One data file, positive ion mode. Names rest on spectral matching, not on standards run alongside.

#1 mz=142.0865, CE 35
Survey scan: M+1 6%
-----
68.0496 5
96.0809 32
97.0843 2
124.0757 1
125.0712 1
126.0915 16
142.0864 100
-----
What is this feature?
Composition C7H12NO2+; not identified further. RT = 1.1 min

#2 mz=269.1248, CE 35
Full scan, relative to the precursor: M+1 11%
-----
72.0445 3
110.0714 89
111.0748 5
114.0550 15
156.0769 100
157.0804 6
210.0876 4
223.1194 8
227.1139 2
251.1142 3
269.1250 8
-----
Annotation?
[M+H]+, C11H16N4O4, CC(=O)NCCC(=O)NC(Cc1cnc[nH]1)C(=O)O, N-Acetyl-L-carnosine [level 2]. Belongs to Organic acids and derivatives > Peptidomimetics. RT = 0.9 min

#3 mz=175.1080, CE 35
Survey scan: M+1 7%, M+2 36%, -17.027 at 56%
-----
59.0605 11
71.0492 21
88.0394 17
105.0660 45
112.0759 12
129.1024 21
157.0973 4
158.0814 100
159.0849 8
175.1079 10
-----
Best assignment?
Ion C7H15N2O3+, likely [M+H]+ of C7H14N2O3; structure open. Class: Carboxylic acids and derivatives. RT = 1.3 min.
Structure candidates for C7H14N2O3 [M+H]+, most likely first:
  2-amino-3-(butanoylamino)propanoic acid, CCCC(=O)NCC(N)C(=O)O 0.21
  CCCC(=O)NC(CN)C(=O)O (in silico) 0.07
  other 0.72

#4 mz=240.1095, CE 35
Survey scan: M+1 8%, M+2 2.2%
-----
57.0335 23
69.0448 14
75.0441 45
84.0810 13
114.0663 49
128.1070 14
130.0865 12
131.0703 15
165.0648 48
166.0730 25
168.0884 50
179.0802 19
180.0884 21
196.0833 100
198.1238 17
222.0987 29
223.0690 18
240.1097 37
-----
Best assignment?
Ion C9H14N5O3+, likely [M+H]+ of C9H13N5O3; structure open. Class: Pteridines and derivatives. RT = 1.2 min.
Structure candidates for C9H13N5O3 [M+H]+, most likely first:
  Dihydrobiopterin, CC(O)C(O)C1=Nc2c([nH]c(N)nc2=O)NC1 0.21
  other 0.79

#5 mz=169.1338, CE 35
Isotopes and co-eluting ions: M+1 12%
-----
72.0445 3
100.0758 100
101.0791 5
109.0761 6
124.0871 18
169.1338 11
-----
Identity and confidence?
Composition C9H17N2O+; not identified further. RT = 1.0 min

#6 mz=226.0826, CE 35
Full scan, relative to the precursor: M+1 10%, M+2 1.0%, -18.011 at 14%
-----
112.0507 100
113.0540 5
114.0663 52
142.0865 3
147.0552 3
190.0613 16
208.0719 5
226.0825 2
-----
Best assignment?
Ion C9H12N3O4+, likely [M+H]+ of C9H11N3O4; structure open. RT = 1.0 min.
Structure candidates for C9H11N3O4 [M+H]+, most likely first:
  Ancitabine, N=c1ccn2c(n1)OC1C(O)C(CO)OC12 0.27
  3'-deoxy-3',4'-didehydro-cytidine, Nc1ccn(C2OC(CO)=CC2O)c(=O)n1 0.14
  N=c1ccn2c(n1)OCC1C(O)C(O)OC12 0.11
  other 0.48

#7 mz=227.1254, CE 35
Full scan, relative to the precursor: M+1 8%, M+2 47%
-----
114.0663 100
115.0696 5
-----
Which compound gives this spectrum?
Composition C8H15N6O2+; not identified further. RT = 0.8 min

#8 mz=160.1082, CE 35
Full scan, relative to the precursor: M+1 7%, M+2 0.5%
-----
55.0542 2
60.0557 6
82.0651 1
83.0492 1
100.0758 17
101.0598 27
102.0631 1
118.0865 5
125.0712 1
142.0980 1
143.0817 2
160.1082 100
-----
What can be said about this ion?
Ion C6H14N3O2+, likely [M+H]+ of C6H13N3O2; structure open. RT = 1.3 min.
Structure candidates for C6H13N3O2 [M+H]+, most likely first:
  delta-guanidinovaleric acid, N=C(N)NCCCCC(=O)O 0.21
  other 0.79

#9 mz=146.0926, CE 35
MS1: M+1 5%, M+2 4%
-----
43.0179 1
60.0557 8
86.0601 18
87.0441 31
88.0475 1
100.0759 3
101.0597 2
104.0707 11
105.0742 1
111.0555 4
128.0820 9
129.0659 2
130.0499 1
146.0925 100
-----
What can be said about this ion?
Neutral formula C5H11N3O2 ([M+H]+); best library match 4-guanidinobutanoic acid, SMILES N=C(N)NCCCC(=O)O. RT = 1.0 min

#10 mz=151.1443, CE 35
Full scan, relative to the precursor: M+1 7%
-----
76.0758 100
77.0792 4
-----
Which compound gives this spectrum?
Composition C6H19N2O2+; not identified further. Class: Organonitrogen compounds. RT = 0.8 min

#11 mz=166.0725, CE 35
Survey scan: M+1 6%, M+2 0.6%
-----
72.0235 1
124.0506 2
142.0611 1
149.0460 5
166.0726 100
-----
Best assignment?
Ion C6H8N5O+, likely [M+H]+ of C6H7N5O; structure open. RT = 1.1 min.
Structure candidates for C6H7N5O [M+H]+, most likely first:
  7-MeG, Cn1cnc2nc(N)nc(O)c21 0.30
  1-Methylguanine, Cn1c(N)nc2nc[nH]c2c1=O 0.03
  other 0.67

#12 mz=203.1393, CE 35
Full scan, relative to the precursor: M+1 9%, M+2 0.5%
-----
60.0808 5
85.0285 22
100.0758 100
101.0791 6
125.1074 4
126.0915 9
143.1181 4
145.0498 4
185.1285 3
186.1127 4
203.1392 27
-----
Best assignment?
Composition C9H19N2O3+; not identified further. RT = 1.0 min.
Structure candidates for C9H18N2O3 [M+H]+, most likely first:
  N-Acetylisoputreanine, CC(=O)NCCCNCCCC(=O)O 0.18
  other 0.82

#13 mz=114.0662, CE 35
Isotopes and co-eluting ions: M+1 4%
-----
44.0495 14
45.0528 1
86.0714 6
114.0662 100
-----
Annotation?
Composition C4H8N3O+; not identified further. Possibly formed in the source. RT = 0.8 min

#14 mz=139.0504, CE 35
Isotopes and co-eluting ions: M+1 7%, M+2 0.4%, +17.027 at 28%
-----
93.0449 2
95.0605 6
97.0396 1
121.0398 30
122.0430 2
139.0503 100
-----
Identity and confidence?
[M+H]+ of Urocanic acid (C6H6N2O2); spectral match. O=C(O)C=Cc1c[nH]cn1. Class: Organoheterocyclic compounds / Azoles. RT = 1.0 min

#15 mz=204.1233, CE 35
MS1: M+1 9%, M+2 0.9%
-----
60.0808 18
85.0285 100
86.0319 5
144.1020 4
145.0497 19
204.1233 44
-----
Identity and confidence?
[M]+, C9H18NO4, CC(=O)OC(CC(=O)O)C[N+](C)(C)C, Acetylcarnitine [level 2] Lipid shorthand: CAR 2:0. RT = 1.0 min

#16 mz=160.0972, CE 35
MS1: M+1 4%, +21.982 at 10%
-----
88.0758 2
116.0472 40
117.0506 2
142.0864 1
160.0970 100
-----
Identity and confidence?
Composition C7H14NO3+; not identified further. RT = 0.8 min

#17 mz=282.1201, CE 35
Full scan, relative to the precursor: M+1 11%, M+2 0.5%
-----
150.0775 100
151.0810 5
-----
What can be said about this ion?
Composition C11H16N5O4+; not identified further. RT = 1.1 min

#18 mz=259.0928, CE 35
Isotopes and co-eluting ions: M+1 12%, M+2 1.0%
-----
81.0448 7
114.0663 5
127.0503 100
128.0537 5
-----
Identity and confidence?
Ion C10H15N2O6+, likely [M+H]+ of C10H14N2O6; structure open. RT = 0.9 min.
Structure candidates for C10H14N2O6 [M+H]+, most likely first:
  Imidazoleacetic acid riboside, O=C(O)Cc1cn(C2OC(CO)C(O)C2O)cn1 0.35
  O=C(O)Cc1cncn1C1OC(CO)C(O)C1O 0.05
  other 0.60

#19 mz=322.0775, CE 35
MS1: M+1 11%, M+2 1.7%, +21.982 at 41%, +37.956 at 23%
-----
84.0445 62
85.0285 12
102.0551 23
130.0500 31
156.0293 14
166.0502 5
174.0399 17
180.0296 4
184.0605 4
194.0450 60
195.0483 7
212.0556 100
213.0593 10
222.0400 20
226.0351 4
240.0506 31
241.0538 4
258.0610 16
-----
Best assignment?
Ion C11H16NO10+, likely [M+H]+ of C11H15NO10; structure open. Class: Carboxylic acids and derivatives. RT = 1.2 min.
Structure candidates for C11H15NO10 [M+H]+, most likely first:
  O=C(O)CCC(NC(=O)CC(O)(CC(=O)O)C(=O)O)C(=O)O 0.30
  O=C(O)CCC(NC(=O)C(O)(CC(=O)O)CC(=O)O)C(=O)O 0.23
  NC(CCC(=O)O)C(=O)OC(CC(=O)O)(CC(=O)O)C(=O)O 0.05
  other 0.42

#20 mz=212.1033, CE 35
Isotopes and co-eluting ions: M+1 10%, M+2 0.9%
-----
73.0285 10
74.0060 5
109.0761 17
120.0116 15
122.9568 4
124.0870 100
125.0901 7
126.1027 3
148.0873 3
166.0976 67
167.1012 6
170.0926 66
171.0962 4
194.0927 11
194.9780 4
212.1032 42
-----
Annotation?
Tentative: N-Acetyl-3-methylhistidine (C9H13N3O3, [M+H]+), CC(=O)NC(Cc1cncn1C)C(=O)O, or a close isomer. Compound class: Organic acids and derivatives / Carboxylic acids and derivatives. RT = 0.9 min

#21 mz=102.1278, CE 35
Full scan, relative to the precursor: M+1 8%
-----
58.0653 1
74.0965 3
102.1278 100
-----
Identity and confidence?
Ion C6H16N+, likely [M+H]+ of C6H15N; structure open. Class: Organonitrogen compounds. RT = 1.2 min.
Structure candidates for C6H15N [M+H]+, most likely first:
  Triethylamine, CCN(CC)CC 0.45
  other 0.55

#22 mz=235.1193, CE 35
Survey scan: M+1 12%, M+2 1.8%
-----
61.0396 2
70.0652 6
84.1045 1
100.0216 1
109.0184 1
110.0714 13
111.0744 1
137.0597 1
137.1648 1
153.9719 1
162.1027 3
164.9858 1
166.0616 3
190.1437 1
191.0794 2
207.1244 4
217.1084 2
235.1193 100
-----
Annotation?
Ion C11H15N4O2+, likely [M+H]+ of C11H14N4O2; structure open. Class: Carboxylic acids and derivatives. RT = 1.3 min.
Structure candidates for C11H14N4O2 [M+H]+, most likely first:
  Cyclo(his-pro), O=C1C(Cc2cnc[nH]2)N=C(O)C2CCCN12 0.33
  other 0.67

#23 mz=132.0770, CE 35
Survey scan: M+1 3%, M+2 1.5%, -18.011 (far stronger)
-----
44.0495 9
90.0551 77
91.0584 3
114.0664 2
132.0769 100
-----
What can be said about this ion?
Creatine, C4H9N3O2, [M+H]+, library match (level 2). SMILES CN(CC(=O)O)C(=N)N. RT = 0.8 min

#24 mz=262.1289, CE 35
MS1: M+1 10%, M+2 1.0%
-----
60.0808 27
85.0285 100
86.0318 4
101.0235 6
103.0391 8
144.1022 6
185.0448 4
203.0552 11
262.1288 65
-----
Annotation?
Lipid CAR 4:1;O2 (C11H19NO6, [M+H]+), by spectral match. The places of the oxygens and of any double bond are not determined. Class: acylcarnitine. RT = 1.3 min

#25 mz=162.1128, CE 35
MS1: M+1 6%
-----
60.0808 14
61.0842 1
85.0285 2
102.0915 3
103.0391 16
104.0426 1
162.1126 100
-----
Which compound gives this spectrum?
Composition C7H16NO3+; not identified further. RT = 0.8 min

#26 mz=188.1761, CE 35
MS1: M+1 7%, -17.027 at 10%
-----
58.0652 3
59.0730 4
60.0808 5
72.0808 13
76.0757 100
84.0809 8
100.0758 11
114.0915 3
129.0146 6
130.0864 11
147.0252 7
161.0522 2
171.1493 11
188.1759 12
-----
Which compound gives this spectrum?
Composition C9H22N3O+; not identified further. RT = 0.8 min.
Structure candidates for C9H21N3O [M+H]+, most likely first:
  N1-Acetylspermidine, CC(=O)NCCCNCCCCN 0.27
  N8-Acetylspermidine, CC(=O)NCCCCNCCCN 0.04
  other 0.69

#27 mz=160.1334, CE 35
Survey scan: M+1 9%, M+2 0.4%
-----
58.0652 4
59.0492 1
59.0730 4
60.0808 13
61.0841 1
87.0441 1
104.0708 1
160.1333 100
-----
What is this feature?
Composition C8H18NO2+; not identified further. RT = 1.2 min

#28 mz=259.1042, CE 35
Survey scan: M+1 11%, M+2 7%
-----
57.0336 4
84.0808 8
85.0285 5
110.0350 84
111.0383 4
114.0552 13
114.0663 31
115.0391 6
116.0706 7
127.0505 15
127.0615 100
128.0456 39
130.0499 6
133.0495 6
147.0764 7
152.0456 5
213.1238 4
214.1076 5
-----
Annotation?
C9H14N4O5, [M+H]+: Acadesine or an isomer (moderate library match). N=C(O)c1ncn(C2OC(CO)C(O)C2O)c1N. RT = 1.2 min

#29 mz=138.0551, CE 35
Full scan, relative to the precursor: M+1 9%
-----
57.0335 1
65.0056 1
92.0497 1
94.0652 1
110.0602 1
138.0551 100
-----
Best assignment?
Composition C7H8NO2+; not identified further. RT = 0.9 min

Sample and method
MS platform: Thermo Orbitrap Exploris 480
Sample: run type: pooled QC; sample source: Solvent Mixture; material: Urine
Title: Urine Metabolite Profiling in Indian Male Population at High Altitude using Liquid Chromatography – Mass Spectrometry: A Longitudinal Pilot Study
